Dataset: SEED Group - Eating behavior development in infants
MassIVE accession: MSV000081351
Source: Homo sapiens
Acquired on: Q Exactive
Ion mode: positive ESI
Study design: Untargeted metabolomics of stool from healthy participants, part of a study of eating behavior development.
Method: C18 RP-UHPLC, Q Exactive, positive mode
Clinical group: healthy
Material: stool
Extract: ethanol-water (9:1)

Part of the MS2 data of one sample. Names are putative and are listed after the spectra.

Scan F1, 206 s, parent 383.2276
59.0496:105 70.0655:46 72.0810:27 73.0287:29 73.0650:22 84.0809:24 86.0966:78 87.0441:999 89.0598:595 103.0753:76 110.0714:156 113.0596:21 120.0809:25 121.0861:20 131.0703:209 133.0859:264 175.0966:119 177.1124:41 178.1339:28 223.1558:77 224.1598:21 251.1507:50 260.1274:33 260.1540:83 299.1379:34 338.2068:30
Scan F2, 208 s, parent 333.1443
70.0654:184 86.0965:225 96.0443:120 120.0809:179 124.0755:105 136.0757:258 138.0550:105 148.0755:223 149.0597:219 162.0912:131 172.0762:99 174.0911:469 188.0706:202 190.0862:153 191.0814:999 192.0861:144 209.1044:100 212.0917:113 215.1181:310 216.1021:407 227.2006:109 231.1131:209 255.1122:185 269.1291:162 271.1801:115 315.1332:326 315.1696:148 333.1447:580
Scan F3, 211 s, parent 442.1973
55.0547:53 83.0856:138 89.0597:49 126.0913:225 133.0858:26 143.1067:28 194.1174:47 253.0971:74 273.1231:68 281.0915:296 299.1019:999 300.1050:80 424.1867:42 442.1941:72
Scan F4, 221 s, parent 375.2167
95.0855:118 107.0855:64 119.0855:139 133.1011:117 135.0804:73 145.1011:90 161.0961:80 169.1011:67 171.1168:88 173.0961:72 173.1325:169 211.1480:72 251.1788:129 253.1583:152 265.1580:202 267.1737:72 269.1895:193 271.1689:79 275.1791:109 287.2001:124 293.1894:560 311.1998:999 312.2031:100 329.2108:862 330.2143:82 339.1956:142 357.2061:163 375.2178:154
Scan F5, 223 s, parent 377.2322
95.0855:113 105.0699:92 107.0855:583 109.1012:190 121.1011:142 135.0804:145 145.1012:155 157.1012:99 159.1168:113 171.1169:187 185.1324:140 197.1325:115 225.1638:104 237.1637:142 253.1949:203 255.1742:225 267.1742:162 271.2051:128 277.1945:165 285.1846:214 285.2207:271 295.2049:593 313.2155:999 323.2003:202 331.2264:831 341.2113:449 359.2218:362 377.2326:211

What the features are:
F1 (383.2276): Ion C17H35O9+, likely [M+H]+ of C17H34O9; structure open.
Peak assignments: 59.0496 C3H7O+; 87.0441 C4H7O2+; 89.0598 C4H9O2+; 103.0753 C5H11O2+; 131.0703 C6H11O3+; 175.0966 C8H15O4+; 177.1124 C8H17O4+
Chance of each structure for C17H34O9 [M+H]+: COCCOCCOCCOCCOCCOCCOCCC(=O)OC, p=0.13; 2-methoxy-1,4,7,10,13,16,19,22-octaoxacyclotetracosane, COC1COCCOCCOCCOCCOCCOCCOCCO1, p=0.06; none of these, p=0.81
F2 (333.1443): Ion C17H21N2O5+, likely [M+H]+ of C17H20N2O5; structure open.
Peak assignments: 70.0654 C4H8N+; 86.0965 C5H12N+; 96.0443 C5H6NO+; 120.0809 C8H10N+; 124.0755 C7H10NO+; 136.0757 C8H10NO+; 138.0550 C7H8NO2+; 148.0755 C9H10NO+; 149.0597 C9H9O2+; 162.0912 C10H12NO+; 172.0762 C11H10NO+; 174.0911 C11H12NO+; 188.0706 C11H10NO2+; 190.0862 C11H12NO2+; 191.0814 C10H11N2O2+; 212.0917 C10H14NO4+; 215.1181 C13H15N2O+; 216.1021 C13H14NO2+; 231.1131 C13H15N2O2+; 255.1122 C15H15N2O2+; 269.1291 C16H17N2O2+; 315.1332 C17H19N2O4+; 333.1447 precursor
F3 (442.1973): The ion is C23H28N3O6+.
Peak assignments: 55.0547 C4H7+; 83.0856 C6H11+; 126.0913 C7H12NO+; 194.1174 C11H16NO2+; 253.0971 C15H13N2O2+; 273.1231 C15H17N2O3+; 281.0915 C16H13N2O3+; 299.1019 C16H15N2O4+; 424.1867 C23H26N3O5+; 442.1941 precursor
F4 (375.2167): Ion C22H31O5+, likely [M+H]+ of C22H30O5; structure open.
Peak assignments: 95.0855 C7H11+; 107.0855 C8H11+; 119.0855 C9H11+; 135.0804 C9H11O+; 145.1011 C11H13+; 161.0961 C11H13O+; 169.1011 C13H13+; 171.1168 C13H15+; 173.0961 C12H13O+; 173.1325 C13H17+; 211.1480 C16H19+; 251.1788 C19H23+; 253.1583 C18H21O+; 265.1580 C19H21O+; 267.1737 C19H23O+; 269.1895 C19H25O+; 271.1689 C18H23O2+; 275.1791 C21H23+; 287.2001 C19H27O2+; 293.1894 C21H25O+; 311.1998 C21H27O2+; 329.2108 C21H29O3+; 339.1956 C22H27O3+; 357.2061 C22H29O4+; 375.2178 precursor
F5 (377.2322): Ion C22H33O5+, likely [M+H]+ of C22H32O5; structure open.
Peak assignments: 95.0855 C7H11+; 105.0699 C8H9+; 107.0855 C8H11+; 109.1012 C8H13+; 121.1011 C9H13+; 135.0804 C9H11O+; 145.1012 C11H13+; 157.1012 C12H13+; 159.1168 C12H15+; 171.1169 C13H15+; 185.1324 C14H17+; 197.1325 C15H17+; 225.1638 C17H21+; 253.1949 C19H25+; 255.1742 C18H23O+; 267.1742 C19H23O+; 271.2051 C19H27O+; 277.1945 C21H25+; 285.1846 C19H25O2+; 285.2207 C20H29O+; 295.2049 C21H27O+; 313.2155 C21H29O2+; 323.2003 C22H27O2+; 331.2264 C21H31O3+; 341.2113 C22H29O3+; 359.2218 C22H31O4+; 377.2326 precursor
